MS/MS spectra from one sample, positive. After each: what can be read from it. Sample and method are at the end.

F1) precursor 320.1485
s, >30% at m/z 242.1176 [C15H16NO2+ (C2H6O3 lost)], 260.1285 [C15H18NO3+ (C2H4O2 lost)].
m, 10-30% at m/z 160.0766 [C10H10NO+], 214.1227 [C14H16NO+], 224.1064 [C15H14NO+ (C2H8O4 lost)], 243.1211, 320.1479 [C17H22NO5+ precursor].
w, <10% at m/z 184.0758 [C12H10NO+], 196.1152, 261.1306.
Annotation: Ion C17H22NO5+, likely [M+H]+ of C17H21NO5; structure open. RT = 5.7 min

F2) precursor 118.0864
s, >30% at m/z 56.0503 [C3H6N+ (C2H6O2 lost)], 58.0649 [C3H8N+ (C2H4O2 lost)], 59.0728, 118.0855 [C5H12NO2+ precursor].
m, 10-30% at m/z 72.0815 [C4H10N+ (CH2O2 lost)], 95.0193, 108.9571, 113.9727.
w, <10% at m/z 97.0058, 115.9695.
Annotation: Ion formula C5H12NO2+; adduct and structure open. RT = 5.8 min

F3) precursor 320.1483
s, >30% at m/z 242.1173 [C15H16NO2+ (C2H6O3 lost)], 260.1264.
m, 10-30% at m/z 214.1220 [C14H16NO+], 243.1210, 320.1503 [C17H22NO5+ precursor].
w, <10% at m/z 160.0748 [C10H10NO+], 184.0753 [C12H10NO+], 196.1127 [C14H14N+], 224.1080 [C15H14NO+ (C2H8O4 lost)], 261.1292.
Annotation: Ion C17H22NO5+, likely [M+H]+ of C17H21NO5; structure open. RT = 5.9 min

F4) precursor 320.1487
s, >30% at m/z 242.1170 [C15H16NO2+ (C2H6O3 lost)], 260.1275 [C15H18NO3+ (C2H4O2 lost)].
m, 10-30% at m/z 214.1232 [C14H16NO+], 243.1198, 320.1510 [C17H22NO5+ precursor].
w, <10% at m/z 160.0740, 184.0760 [C12H10NO+], 185.0821, 224.1073 [C15H14NO+ (C2H8O4 lost)], 261.1306.
Annotation: Ion C17H22NO5+, likely [M+H]+ of C17H21NO5; structure open. RT = 5.9 min

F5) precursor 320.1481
s, >30% at m/z 242.1177 [C15H16NO2+ (C2H6O3 lost)], 260.1281 [C15H18NO3+ (C2H4O2 lost)].
m, 10-30% at m/z 214.1225 [C14H16NO+], 243.1212, 320.1500 [C17H22NO5+ precursor].
w, <10% at m/z 184.0786, 196.1118 [C14H14N+], 224.1091, 232.1333 [C14H18NO2+ (C3H4O3 lost)], 261.1337.
Annotation: Ion C17H22NO5+, likely [M+H]+ of C17H21NO5; structure open. RT = 5.9 min

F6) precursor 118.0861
s, >30% at m/z 58.0656 [C3H8N+ (C2H4O2 lost)], 59.0730, 118.0873 [C5H12NO2+ precursor].
m, 10-30% at m/z 59.9296, 60.0439 [C2H6NO+ (C3H6O lost)], 72.0821, 84.9384, 90.9053, 97.0062, 107.9760.
Annotation: Ion formula C5H12NO2+; adduct and structure open. Class: Carboxylic acids and derivatives. RT = 6.0 min

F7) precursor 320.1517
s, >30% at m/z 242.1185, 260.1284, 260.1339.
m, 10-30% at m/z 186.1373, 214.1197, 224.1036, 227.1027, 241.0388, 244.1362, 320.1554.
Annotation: No confident match or formula. RT = 6.1 min

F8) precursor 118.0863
s, >30% at m/z 58.0659 [C3H8N+ (C2H4O2 lost)], 59.0737, 60.0447 [C2H6NO+ (C3H6O lost)], 118.0873 [C5H12NO2+ precursor].
m, 10-30% at m/z 56.0485 [C3H6N+ (C2H6O2 lost)], 56.9658, 72.0804 [C4H10N+ (CH2O2 lost)], 96.9979, 97.0094, 108.9551.
Annotation: Ion formula C5H12NO2+; adduct and structure open. RT = 6.2 min

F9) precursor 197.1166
s, >30% at m/z 91.0541 [C7H7+], 105.0699 [C8H9+ (C3H8O3 lost)], 107.0858 [C8H11+ (C3H6O3 lost)], 133.1006 [C10H13+ (CH2O2 + H2O lost)], 135.1162 [C10H15+ (CH2O3 lost)], 179.1066 [C11H15O2+ (H2O lost)], 197.1161 [C11H17O3+ precursor].
m, 10-30% at m/z 93.0701 [C7H9+], 117.0708 [C9H9+ (C2H8O3 lost)], 161.0968 [C11H13O+ (2 H2O lost)].
Annotation: Ion formula C11H17O3+; adduct and structure open. RT = 6.3 min

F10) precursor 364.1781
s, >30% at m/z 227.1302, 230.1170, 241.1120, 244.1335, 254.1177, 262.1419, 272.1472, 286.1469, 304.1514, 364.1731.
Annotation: No annotation. RT = 6.4 min

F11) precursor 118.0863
s, >30% at m/z 58.0642 [C3H8N+ (C2H4O2 lost)], 60.0443 [C2H6NO+ (C3H6O lost)], 108.9598, 118.0873 [C5H12NO2+ precursor].
m, 10-30% at m/z 56.0250, 59.0718, 67.9341, 78.9859, 97.0261, 100.9845.
Annotation: Ion formula C5H12NO2+; adduct and structure open. RT = 6.6 min

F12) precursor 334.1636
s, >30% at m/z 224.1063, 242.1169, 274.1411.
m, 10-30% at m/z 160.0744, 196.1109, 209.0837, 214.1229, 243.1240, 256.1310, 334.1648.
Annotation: Not annotated. RT = 6.7 min

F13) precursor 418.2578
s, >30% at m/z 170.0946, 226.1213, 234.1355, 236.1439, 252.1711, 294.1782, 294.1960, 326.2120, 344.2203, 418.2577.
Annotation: Unknown. RT = 6.9 min

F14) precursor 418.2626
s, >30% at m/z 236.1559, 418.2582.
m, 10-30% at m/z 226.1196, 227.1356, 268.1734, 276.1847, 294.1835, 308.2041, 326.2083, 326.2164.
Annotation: No annotation. RT = 7.0 min

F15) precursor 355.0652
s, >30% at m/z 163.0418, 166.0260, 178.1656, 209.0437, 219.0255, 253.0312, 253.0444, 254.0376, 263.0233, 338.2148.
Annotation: No annotation. RT = 7.1 min

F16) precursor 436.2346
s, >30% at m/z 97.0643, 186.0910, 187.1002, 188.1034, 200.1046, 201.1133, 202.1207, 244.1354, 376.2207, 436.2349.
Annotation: Unknown. RT = 7.1 min

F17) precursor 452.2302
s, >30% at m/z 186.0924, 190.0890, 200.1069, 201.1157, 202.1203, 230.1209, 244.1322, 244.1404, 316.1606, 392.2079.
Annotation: No confident match or formula. RT = 7.3 min

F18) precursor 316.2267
s, >30% at m/z 298.2169 [C20H28NO+ (H2O lost)], 316.2276 [C20H30NO2+ precursor].
m, 10-30% at m/z 81.0695 [C6H9+], 93.0705 [C7H9+], 148.0749 [C9H10NO+], 149.0833 [C9H11NO+•], 185.1311, 232.1366, 247.1573 [C15H21NO2+•], 281.1918.
Annotation: Ion formula C20H30NO2+; adduct and structure open. RT = 7.3 min

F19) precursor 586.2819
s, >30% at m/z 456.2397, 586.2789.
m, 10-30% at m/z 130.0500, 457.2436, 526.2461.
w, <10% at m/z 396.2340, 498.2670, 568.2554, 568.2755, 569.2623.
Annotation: No annotation. RT = 7.7 min

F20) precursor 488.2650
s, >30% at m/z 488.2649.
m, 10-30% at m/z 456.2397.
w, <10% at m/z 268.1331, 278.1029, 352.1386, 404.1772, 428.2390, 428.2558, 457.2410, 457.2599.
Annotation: No annotation. RT = 7.7 min

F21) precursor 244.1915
s, >30% at m/z 81.0714, 83.0855 [C6H11+], 107.0865 [C8H11+], 163.1515, 180.1742 [C12H22N+ (CH2O2 + H2O lost)], 181.1607, 198.1865, 226.1790 [C13H24NO2+ (H2O lost)].
m, 10-30% at m/z 55.0536 [C4H7+], 95.0854 [C7H11+].
Annotation: Ion C13H26NO3+, likely [M+H]+ of C13H25NO3; structure open. Class: Fatty Acyls. RT = 7.8 min.
Candidates for C13H25NO3 [M+H]+, with the chance of each: 13-amino-13-oxotridecanoic acid, NC(=O)CCCCCCCCCCCC(=O)O (in silico) (21%); none of these (79%)

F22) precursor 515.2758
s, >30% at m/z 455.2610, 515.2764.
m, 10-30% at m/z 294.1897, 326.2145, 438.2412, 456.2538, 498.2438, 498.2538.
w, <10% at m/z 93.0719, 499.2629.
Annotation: Unassigned. RT = 7.8 min

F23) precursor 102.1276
s, >30% at m/z 58.0659 [C3H8N+ (C3H8 lost)], 102.1270 [C6H16N+ precursor].
m, 10-30% at m/z 56.9643, 74.0982, 88.0244.
w, <10% at m/z 46.0660 [C2H8N+ (C4H8 lost)], 72.0821, 85.0277, 85.9683, 90.0183.
Annotation: Ion C6H16N+, likely [M+H]+ of C6H15N; structure open. RT = 7.9 min.
Candidates for C6H15N [M+H]+, with the chance of each: Triethylamine, CCN(CC)CC (51%); none of these (49%)

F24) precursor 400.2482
s, >30% at m/z 400.2480 [C24H34NO4+ precursor].
m, 10-30% at m/z 316.1550 [C18H22NO4+ (C6H12 lost)].
w, <10% at m/z 93.0699 [C7H9+], 107.0852 [C8H11+], 109.1009 [C8H13+], 130.0504 [C5H8NO3+], 135.1167 [C10H15+], 300.2349, 317.1597, 331.1787 [C19H25NO4+•].
Annotation: Level 4: C24H33NO4 | [M+H]+. RT = 8.0 min

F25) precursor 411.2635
s, >30% at m/z 282.2213 [C20H28N+], 411.2639 [C25H35N2O3+ precursor].
m, 10-30% at m/z 130.0497 [C5H8NO3+], 283.2243.
w, <10% at m/z 84.0441, 85.0284 [C4H5O2+], 102.0549, 226.1592 [C16H20N+], 394.2361 [C25H32NO3+ (NH3 lost)], 395.2465.
Annotation: Level 4: C25H35N2O3+. RT = 8.0 min

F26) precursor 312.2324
s, >30% at m/z 280.2072 [C20H26N+ (CH4O lost)], 312.2314 [C21H30NO+ precursor].
m, 10-30% at m/z 224.1436 [C16H18N+ (C5H12O lost)].
w, <10% at m/z 170.0962 [C12H12N+], 209.1240, 210.1272 [C15H16N+], 225.1496, 225.1551, 256.1677, 281.2097.
Annotation: Ion formula C21H30NO+; adduct and structure open. RT = 8.1 min

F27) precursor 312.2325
s, >30% at m/z 312.2326 [C21H30NO+ precursor].
m, 10-30% at m/z 170.0973 [C12H12N+], 224.1423 [C16H18N+ (C5H12O lost)], 280.2072 [C20H26N+ (CH4O lost)].
w, <10% at m/z 145.0901, 196.1117 [C14H14N+], 209.1190 [C15H15N+•], 210.1277 [C15H16N+], 225.1466, 281.2087.
Annotation: Ion formula C21H30NO+; adduct and structure open. RT = 8.1 min

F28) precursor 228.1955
s, >30% at m/z 81.0705 [C6H9+], 95.0856 [C7H11+], 109.1015 [C8H13+].
m, 10-30% at m/z 55.0538 [C4H7+], 67.0540 [C5H7+], 69.0701 [C5H9+], 83.0857 [C6H11+], 93.0697 [C7H9+], 97.1032, 175.1486 [C13H19+ (2 H2O + NH3 lost)].
Annotation: Ion formula C13H26NO2+; adduct and structure open. RT = 8.2 min

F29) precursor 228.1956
s, >30% at m/z 81.0699 [C6H9+], 95.0853 [C7H11+], 109.1014 [C8H13+].
m, 10-30% at m/z 55.0540 [C4H7+], 67.0543 [C5H7+], 83.0852 [C6H11+], 97.1003 [C7H13+].
w, <10% at m/z 93.0696 [C7H9+], 105.0699 [C8H9+], 175.1483 [C13H19+ (2 H2O + NH3 lost)].
Annotation: Ion formula C13H26NO2+; adduct and structure open. RT = 8.2 min

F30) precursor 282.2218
s, >30% at m/z 282.2209 [C20H28N+ precursor].
m, 10-30% at m/z 172.1118 [C12H14N+], 226.1590 [C16H20N+ (C4H8 lost)].
w, <10% at m/z 147.1041 [C10H13N+•], 171.1049 [C12H13N+•], 173.1185, 198.1277 [C14H16N+ (C6H12 lost)], 210.1280 [C15H16N+ (C5H12 lost)], 211.1342, 212.1414.
Annotation: Ion formula C20H28N+; adduct and structure open. RT = 8.2 min

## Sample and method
Sample origin: Dictyotales
Instrument: UHPLC-ESI-MS qTof
Preparation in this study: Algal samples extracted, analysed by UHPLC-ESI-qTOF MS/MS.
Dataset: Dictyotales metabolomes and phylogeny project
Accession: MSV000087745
